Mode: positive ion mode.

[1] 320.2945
58.0659 = 132 C3H8N+ / 91.0548 = 460 C7H7+ / 189.9661 = 35 / 209.1319 = 57 / 211.1469 = 43
223.1475 = 52 / 228.2320 = 212 C14H30NO+ (C7H8 lost) / 251.1447 = 38 / 309.1908 = 40 / 320.2949 = 999 C21H38NO+ precursor
-> C21H38NO+; most likely C21H38NO as [M]+. No structure assigned. Likely class: Benzene and substituted derivatives. Confidence 0.91. Elutes at 4.5 min.
Candidates for C21H38NO [M]+, with the chance of each: benzyl-(12-hydroxydodecyl)-dimethylazanium, C[N+](C)(CCCCCCCCCCCCO)Cc1ccccc1 48%; benzyl-(2-hydroxydodecyl)-dimethylazanium, CCCCCCCCCCC(O)C[N+](C)(C)Cc1ccccc1 12%; benzyl-(11-hydroxydodecyl)-dimethylazanium, CC(O)CCCCCCCCCC[N+](C)(C)Cc1ccccc1 10%; something else 30%

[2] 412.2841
76.0400 = 593 C2H6NO2+ / 81.0705 = 286 C6H9+ / 95.0860 = 249 C7H11+ / 107.0859 = 233 C8H11+ / 133.1013 = 201 C10H13+
147.1170 = 237 C11H15+ / 157.1015 = 215 C12H13+ / 158.0813 = 329 C7H12NO3+ / 159.1170 = 272 C12H15+ / 171.1170 = 199 C13H15+
199.1483 = 238 C15H19+ / 209.1328 = 516 C16H17+ / 213.1638 = 299 C16H21+ / 227.1433 = 334 C16H19O+ / 227.1788 = 233
319.2420 = 618 C24H31+ (C2H7NO3 lost) / 337.2526 = 875 C24H33O+ (C2H5NO2 lost) / 412.2855 = 999 C26H38NO3+ precursor
-> C26H38NO3+; most likely C26H41NO5 as [M+H-2H2O]+. No structure assigned. Likely class: Steroids and steroid derivatives. Confidence 0.90. Elutes at 4.5 min.

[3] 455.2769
57.0342 = 42 C3H5O+ / 57.0708 = 56 C4H9+ / 69.0706 = 83 C5H9+ / 83.0861 = 66 C6H11+ / 95.0861 = 99 C7H11+
97.1015 = 51 C7H13+ / 98.9847 = 481 H4O4P+ / 155.0103 = 999 C3H8O5P+ / 173.0205 = 91 C3H10O6P+ / 175.1512 = 53
229.0481 = 131 C6H14O7P+ / 287.3264 = 51 / 313.2749 = 208 C19H37O3+ / 314.2765 = 118 / 319.1947 = 60
-> C21H44O8P+; most likely C21H43O8P as [M+H]+. No structure assigned. Likely class: Glycerophospholipids. Confidence 0.95. Elutes at 6.3 min.

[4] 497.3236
52.0698 = 35 / 57.0343 = 48 C3H5O+ / 83.0862 = 94 C6H11+ / 97.1018 = 72 C7H13+ / 98.9847 = 459 H4O4P+
111.1174 = 55 C8H15+ / 155.0105 = 999 C3H8O5P+ / 173.0210 = 95 C3H10O6P+ / 229.0476 = 125 C6H14O7P+
-> Lipid LPG O-18:1 (C24H49O8P, [M+H]+); chains and positions are not fixed. Confidence 0.94. Elutes at 7.4 min.

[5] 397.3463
55.0552 = 52 C4H7+ / 71.0864 = 80 C5H11+ / 78.9611 = 54 / 87.0841 = 50 / 95.0860 = 88 C7H11+
107.0859 = 113 C8H11+ / 109.1021 = 62 C8H13+ / 114.9754 = 63 / 119.0861 = 61 C9H11+ / 145.1017 = 138 C11H13+
159.1171 = 139 C12H15+ / 173.1322 = 94 C13H17+ / 185.1326 = 63 C14H17+ / 271.2412 = 130 / 285.2204 = 64
330.2163 = 68 / 379.3355 = 237 C28H43+ (H2O lost) / 397.3468 = 999 C28H45O+ precursor
-> The ion is C28H45O+. Confidence 1.00. Elutes at 8.3 min.
Candidates for C28H44O [M+H]+, with the chance of each: Vitamin D2, C=C1CCC(O)CC1=CC=C1CCCC2(C)C1CCC2C(C)C=CC(C)C(C)C 42%; ergosta-5,7,24(28)-trien-3beta-ol, C=C(CCC(C)C1CCC2C3=CC=C4CC(O)CCC4(C)C3CCC21C)C(C)C 8%; something else 50%

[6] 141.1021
55.0550 = 87 C4H7+ (C3H6N2O lost) / 58.0660 = 201 C3H8N+ (C4H5NO lost) / 59.0612 = 319 C2H7N2+ (C5H6O lost) / 74.0971 = 786 C4H12N+ (C3HNO lost) / 75.1005 = 94
82.0659 = 155 C5H8N+ (C2H5NO lost) / 83.0498 = 150 C5H7O+ (C2H6N2 lost) / 83.0611 = 69 C4H7N2+ (C3H6O lost) / 98.0718 = 123 / 98.0969 = 116 C6H12N+ (HNCO lost)
99.0922 = 803 C5H11N2+ (C2H2O lost) / 100.0763 = 132 C5H10NO+ (C2H3N lost) / 100.1125 = 150 / 113.1076 = 80 C6H13N2+ (CO lost) / 114.0896 = 74
118.9676 = 150 / 123.0917 = 65 C7H11N2+ (H2O lost) / 141.1024 = 999 C7H13N2O+ precursor
-> The ion is C7H13N2O+. Confidence 1.00. Elutes at 11.8 min.

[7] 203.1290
72.0707 = 37 / 121.0762 = 78 C7H9N2+ (C4H6N2 lost) / 122.0715 = 101 C6H8N3+ (C5H7N lost) / 142.1582 = 58 / 145.0645 = 77 C8H7N3+•
161.1079 = 95 C10H13N2+ (CH2N2 lost) / 162.1028 = 121 C9H12N3+ (C2H3N lost) / 186.1030 = 121 C11H12N3+ (NH3 lost) / 203.1301 = 999 C11H15N4+ precursor
-> The ion is C11H15N4+. Confidence 0.99. Elutes at 11.8 min.

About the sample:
Organism: Rattus norvegicus
Instrument: Q Exactive
Treatment: control diet
Method: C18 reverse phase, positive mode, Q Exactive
Time: time point 4
Latitude and longitude as deposited: 42.06 N, 87.67 W
Sleep: sleep deprivation
Strain: Sprague Dawley
Extract: methanol-water methanol-water (1:1)
Material: feces
Study: ONR Primary - Stool and Plasma
Accession: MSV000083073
